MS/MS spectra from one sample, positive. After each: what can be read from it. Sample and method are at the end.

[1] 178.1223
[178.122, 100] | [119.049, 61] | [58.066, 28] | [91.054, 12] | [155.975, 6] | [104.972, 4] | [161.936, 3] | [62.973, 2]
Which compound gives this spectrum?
Composition C11H16NO+; not identified further. Estimated probability 1.00. RT = 104 s.
Possible structures for C11H16NO [M]+ (probability): (3-formylphenyl)methyl-trimethylazanium, C[N+](C)(C)Cc1cccc(C=O)c1 18%; (2-formylphenyl)methyl-trimethylazanium, C[N+](C)(C)Cc1ccccc1C=O 18%; trimethyl(phenacyl)azanium, C[N+](C)(C)CC(=O)c1ccccc1 16%; (4-formylphenyl)methyl-trimethylazanium, C[N+](C)(C)Cc1ccc(C=O)cc1 4%; not listed 44%
Peak formulas, by exact mass: 58.066 C3H8N+ (loss of C8H8O); 91.054 C7H7+ (loss of C4H9NO); 119.049 C8H7O+ (loss of C3H9N); 178.122 C11H16NO+ (precursor)

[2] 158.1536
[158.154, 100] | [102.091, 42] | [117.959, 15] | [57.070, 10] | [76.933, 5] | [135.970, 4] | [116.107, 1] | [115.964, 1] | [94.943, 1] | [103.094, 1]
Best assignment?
Likely formula C9H19NO ([M+H]+, ion C9H20NO+). Estimated probability 0.91. RT = 139 s.
Peak formulas, by exact mass: 57.070 C4H9+ (loss of C5H11NO); 102.091 C5H12NO+ (loss of C4H8); 158.154 C9H20NO+ (precursor)

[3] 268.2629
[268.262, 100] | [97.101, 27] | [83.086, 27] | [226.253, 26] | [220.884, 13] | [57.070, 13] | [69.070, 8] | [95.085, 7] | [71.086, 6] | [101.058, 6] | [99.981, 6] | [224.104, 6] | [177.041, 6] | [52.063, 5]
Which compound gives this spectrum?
Composition C17H34NO+; not identified further. Estimated probability 1.00. RT = 142 s.
Peak formulas, by exact mass: 57.070 C4H9+; 69.070 C5H9+ (loss of C12H25NO); 71.086 C5H11+ (loss of C12H23NO); 83.086 C6H11+ (loss of C11H23NO); 95.085 C7H11+ (loss of C10H23NO); 97.101 C7H13+ (loss of C10H21NO); 226.253 C15H32N+ (loss of C2H2O); 268.262 C17H34NO+ (precursor)

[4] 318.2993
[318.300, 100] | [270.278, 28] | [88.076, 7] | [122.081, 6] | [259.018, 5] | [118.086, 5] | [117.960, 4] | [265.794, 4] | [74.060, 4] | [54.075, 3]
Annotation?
Composition C18H40NO3+; not identified further. Estimated probability 0.99. RT = 145 s.
Possible structures for C18H39NO3 [M+H]+ (probability): N,N-bis(2-hydroxyethyl)tetradecan-1-amine oxide, CCCCCCCCCCCCCC[N+]([O-])(CCO)CCO 14%; not listed 86%
Peak formulas, by exact mass: 74.060 C3H8NO+; 88.076 C4H10NO+; 118.086 C5H12NO2+; 122.081 C4H12NO3+ (loss of C14H28); 270.278 C17H36NO+ (loss of CH4O2); 318.300 C18H40NO3+ (precursor)

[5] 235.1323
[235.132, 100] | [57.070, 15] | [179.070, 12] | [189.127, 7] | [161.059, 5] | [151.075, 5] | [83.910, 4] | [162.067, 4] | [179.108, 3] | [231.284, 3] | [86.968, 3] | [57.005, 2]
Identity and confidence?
Composition C14H19O3+; not identified further. Estimated probability 1.00. RT = 145 s.
Peak formulas, by exact mass: 57.070 C4H9+ (loss of C10H10O3); 151.075 C9H11O2+ (loss of C5H8O); 161.059 C10H9O2+ (loss of C4H10O); 162.067 C10H10O2+•; 179.070 C10H11O3+ (loss of C4H8); 179.108 C11H15O2+ (loss of C3H4O); 189.127 C13H17O+ (loss of CH2O2); 235.132 C14H19O3+ (precursor)

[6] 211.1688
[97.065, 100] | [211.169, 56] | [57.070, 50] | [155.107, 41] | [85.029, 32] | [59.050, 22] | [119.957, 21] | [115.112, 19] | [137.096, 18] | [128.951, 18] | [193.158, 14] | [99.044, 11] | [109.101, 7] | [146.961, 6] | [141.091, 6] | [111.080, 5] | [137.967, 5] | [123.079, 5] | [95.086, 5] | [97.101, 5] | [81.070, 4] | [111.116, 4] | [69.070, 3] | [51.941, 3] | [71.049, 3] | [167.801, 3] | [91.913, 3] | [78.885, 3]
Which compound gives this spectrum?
Composition C13H23O2+; not identified further. Class: Organooxygen compounds. Estimated probability 0.99. RT = 148 s.
Peak formulas, by exact mass: 57.070 C4H9+ (loss of C9H14O2); 59.050 C3H7O+ (loss of C10H16O); 81.070 C6H9+ (loss of C7H14O2); 85.029 C4H5O2+ (loss of C9H18); 95.086 C7H11+ (loss of C6H12O2); 97.065 C6H9O+ (loss of C7H14O); 97.101 C7H13+ (loss of C6H10O2); 99.044 C5H7O2+ (loss of C8H16); 109.101 C8H13+ (loss of C5H10O2); 111.080 C7H11O+ (loss of C6H12O); 115.112 C7H15O+ (loss of C6H8O); 137.096 C9H13O+ (loss of C4H10O); 141.091 C8H13O2+ (loss of C5H10); 155.107 C9H15O2+ (loss of C4H8); 193.158 C13H21O+ (loss of H2O); 211.169 C13H23O2+ (precursor)

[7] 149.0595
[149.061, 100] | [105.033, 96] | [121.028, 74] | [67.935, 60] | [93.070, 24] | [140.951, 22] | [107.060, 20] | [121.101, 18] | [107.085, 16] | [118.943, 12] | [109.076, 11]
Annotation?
Composition C9H9O2+; not identified further. Estimated probability 0.99. RT = 148 s.
Peak formulas, by exact mass: 93.070 C7H9+ (loss of C2O2); 105.033 C7H5O+ (loss of C2H4O); 121.028 C7H5O2+ (loss of C2H4); 149.061 C9H9O2+ (precursor)

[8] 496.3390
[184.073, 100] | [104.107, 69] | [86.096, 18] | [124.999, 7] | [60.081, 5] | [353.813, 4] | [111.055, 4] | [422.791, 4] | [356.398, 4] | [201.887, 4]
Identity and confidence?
lysophosphatidylcholine; LPC 16:0; C24H50NO7P; [M+H]+. RT = 149 s.
Peak formulas, by exact mass: 60.081 C3H10N+; 86.096 C5H12N+; 104.107 C5H14NO+; 124.999 C2H6O4P+; 184.073 C5H15NO4P+

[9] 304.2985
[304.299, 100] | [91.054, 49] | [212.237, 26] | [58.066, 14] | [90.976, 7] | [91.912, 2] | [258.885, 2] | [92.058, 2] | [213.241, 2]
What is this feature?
[M]+ of C21H38N: Benzododecinium, CCCCCCCCCCCC[N+](C)(C)Cc1ccccc1, or an isomer much like it. Class: Benzene and substituted derivatives. Estimated probability 0.94. RT = 151 s.
Possible structures for C21H38N [M]+ (probability): Benzododecinium, CCCCCCCCCCCC[N+](C)(C)Cc1ccccc1 48%; not listed 52%
Peak formulas, by exact mass: 58.066 C3H8N+; 91.054 C7H7+; 212.237 C14H30N+ (loss of C7H8); 304.299 C21H38N+ (precursor)

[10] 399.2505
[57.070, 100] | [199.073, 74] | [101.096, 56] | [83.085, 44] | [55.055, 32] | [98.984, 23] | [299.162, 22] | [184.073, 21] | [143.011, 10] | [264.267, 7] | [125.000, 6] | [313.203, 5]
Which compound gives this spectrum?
[M+H]+ of C18H39O7P: Tri(butoxyethyl)phosphate, CCCCOCCOP(=O)(OCCOCCCC)OCCOCCCC, or an isomer much like it. Class: Organic phosphoric acids and derivatives. Estimated probability 0.95. RT = 153 s.
Possible structures for C18H39O7P [M+H]+ (probability): Tri(butoxyethyl)phosphate, CCCCOCCOP(=O)(OCCOCCCC)OCCOCCCC 48%; not listed 52%
Peak formulas, by exact mass: 55.055 C4H7+; 57.070 C4H9+; 83.085 C6H11+; 98.984 H4O4P+; 101.096 C6H13O+; 125.000 C2H6O4P+; 143.011 C2H8O5P+; 184.073 C9H12O4+•; 199.073 C6H16O5P+; 299.162 C12H28O6P+ (loss of C6H12O)

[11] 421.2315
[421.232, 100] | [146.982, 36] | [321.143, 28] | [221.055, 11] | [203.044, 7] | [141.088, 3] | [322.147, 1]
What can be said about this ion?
Likely formula C18H39O7P ([M+Na]+, ion C18H39NaO7P+). Class: Organic phosphoric acids and derivatives. Estimated probability 1.00. RT = 154 s.
Peak formulas, by exact mass: 141.088 C6H14NaO2+; 146.982 C2H5NaO4P+; 203.044 C6H13NaO4P+; 221.055 C6H15NaO5P+; 321.143 C12H27NaO6P+ (loss of C6H12O); 421.232 C18H39NaO7P+ (precursor)

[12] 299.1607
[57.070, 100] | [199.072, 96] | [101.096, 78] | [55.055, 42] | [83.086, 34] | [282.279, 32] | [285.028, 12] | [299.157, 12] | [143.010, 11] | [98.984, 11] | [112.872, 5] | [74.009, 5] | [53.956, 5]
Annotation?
C12H27O6P, seen as [M+H]+. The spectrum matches Bis(2-butoxyethyl) hydrogen phosphate, CCCCOCCOP(=O)(O)OCCOCCCC (MSI level 2). Co-elutes with scan 10, which gives this ion as a fragment: possibly formed in the source. RT = 154 s.
Peak formulas, by exact mass: 55.055 C4H7+; 57.070 C4H9+ (piece *CCCC); 83.086 C6H11+; 98.984 H4O4P+; 101.096 C6H13O+ (piece *CCOCCCC); 143.010 C2H8O5P+ (loss of C10H20O); 199.072 C6H16O5P+ (piece *OP(=O)(O)OCCOCCCC)

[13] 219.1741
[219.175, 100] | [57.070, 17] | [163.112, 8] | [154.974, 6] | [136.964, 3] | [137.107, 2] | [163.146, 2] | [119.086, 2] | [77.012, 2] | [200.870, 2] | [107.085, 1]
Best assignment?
Likely formula C15H22O ([M+H]+, ion C15H23O+). Estimated probability 0.91. RT = 155 s.
Possible structures for C15H22O [M+H]+ (probability): 3,5-Di-tert-butylbenzaldehyde, CC(C)(C)c1cc(C=O)cc(C(C)(C)C)c1 18%; not listed 82%
Peak formulas, by exact mass: 57.070 C4H9+ (loss of C11H14O); 107.085 C8H11+ (loss of C7H12O); 119.086 C9H11+ (loss of C6H12O); 163.112 C11H15O+ (loss of C4H8); 219.175 C15H23O+ (precursor)

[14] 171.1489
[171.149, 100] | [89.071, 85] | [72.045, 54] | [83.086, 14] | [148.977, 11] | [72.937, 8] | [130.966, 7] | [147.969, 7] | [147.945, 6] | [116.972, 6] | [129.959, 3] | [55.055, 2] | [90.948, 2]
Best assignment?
Likely formula C9H18N2O ([M+H]+, ion C9H19N2O+). Estimated probability 0.99. RT = 158 s.
Possible structures for C9H18N2O [M+H]+ (probability): 3-Cyclohexyl-1,1-dimethylurea, CN(C)C(=O)NC1CCCCC1 35%; not listed 65%
Peak formulas, by exact mass: 72.045 C3H6NO+ (loss of C6H13N); 83.086 C6H11+ (loss of C3H8N2O); 89.071 C3H9N2O+ (loss of C6H10); 171.149 C9H19N2O+ (precursor)

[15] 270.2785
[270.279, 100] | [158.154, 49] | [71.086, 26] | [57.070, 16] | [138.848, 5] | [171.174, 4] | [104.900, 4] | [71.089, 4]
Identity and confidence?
Likely formula C17H35NO ([M+H]+, ion C17H36NO+). Estimated probability 0.96. RT = 166 s.
Possible structures for C17H35NO [M+H]+ (probability): N,N-bis(2-ethylhexyl)formamide, CCCCC(CC)CN(C=O)CC(CC)CCCC 15%; N,N-dioctylformamide, CCCCCCCCN(C=O)CCCCCCCC 6%; N-octylnonanamide, CCCCCCCCNC(=O)CCCCCCCC 4%; not listed 75%
Peak formulas, by exact mass: 57.070 C4H9+; 71.086 C5H11+ (loss of C12H25NO); 158.154 C9H20NO+ (loss of C8H16); 171.174 C11H23O+ (loss of C6H13N); 270.279 C17H36NO+ (precursor)

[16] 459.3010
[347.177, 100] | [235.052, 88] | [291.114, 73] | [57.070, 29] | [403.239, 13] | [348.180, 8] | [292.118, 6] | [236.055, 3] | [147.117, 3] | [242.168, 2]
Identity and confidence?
Likely formula C28H43O3P ([M+H]+, ion C28H44O3P+). Class: Benzene and substituted derivatives. Estimated probability 0.91. RT = 176 s.
Possible structures for C28H43O3P [M+H]+ (probability): bis(2,4-ditert-butylphenyl) hydrogen phosphite, CC(C)(C)c1ccc(OP(O)Oc2ccc(C(C)(C)C)cc2C(C)(C)C)c(C(C)(C)C)c1 30%; bis(3,5-ditert-butylphenyl) hydrogen phosphite, CC(C)(C)c1cc(OP(O)Oc2cc(C(C)(C)C)cc(C(C)(C)C)c2)cc(C(C)(C)C)c1 3%; bis(3,4-ditert-butylphenyl) hydrogen phosphite, CC(C)(C)c1ccc(OP(O)Oc2ccc(C(C)(C)C)c(C(C)(C)C)c2)cc1C(C)(C)C 3%; not listed 64%
Peak formulas, by exact mass: 57.070 C4H9+; 235.052 C12H12O3P+; 291.114 C16H20O3P+ (loss of C12H24); 347.177 C20H28O3P+ (loss of C8H16); 403.239 C24H36O3P+ (loss of C4H8)

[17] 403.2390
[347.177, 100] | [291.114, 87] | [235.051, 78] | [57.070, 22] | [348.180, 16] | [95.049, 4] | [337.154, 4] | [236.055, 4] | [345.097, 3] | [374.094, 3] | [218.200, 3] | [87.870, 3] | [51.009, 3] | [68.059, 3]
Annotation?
Likely formula C24H35O3P ([M+H]+, ion C24H36O3P+). Class: Benzene and substituted derivatives. Estimated probability 0.97. RT = 177 s.
Possible structures for C24H35O3P [M+H]+ (probability): CC(C)(C)c1ccc(OP(O)Oc2ccc(C(C)(C)C)cc2C(C)(C)C)cc1 12%; CC(C)(C)c1ccc(OP(O)Oc2ccccc2C(C)(C)C)c(C(C)(C)C)c1 9%; CCCCOP(Oc1ccc(C(C)(C)C)cc1)Oc1ccc(C(C)(C)C)cc1 (in silico) 4%; not listed 75%
Peak formulas, by exact mass: 57.070 C4H9+; 235.051 C12H12O3P+ (loss of C12H24); 291.114 C16H20O3P+ (loss of C8H16); 347.177 C20H28O3P+ (loss of C4H8)

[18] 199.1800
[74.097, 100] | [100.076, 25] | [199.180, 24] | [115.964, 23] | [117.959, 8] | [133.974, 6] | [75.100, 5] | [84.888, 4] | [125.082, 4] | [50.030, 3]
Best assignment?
Likely formula C11H22N2O ([M+H]+, ion C11H23N2O+). Class: Organic carbonic acids and derivatives. Estimated probability 0.94. RT = 178 s.
Possible structures for C11H22N2O [M+H]+ (probability): 3-cyclohexyl-1,1-diethylurea, CCN(CC)C(=O)NC1CCCCC1 10%; not listed 90%
Peak formulas, by exact mass: 74.097 C4H12N+ (loss of C7H11NO); 100.076 C5H10NO+ (loss of C6H13N); 199.180 C11H23N2O+ (precursor)

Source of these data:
Mass spectrometer: Q Exactive
Run type: blank
Data set: ABX 3D Mouse Plates 22-28
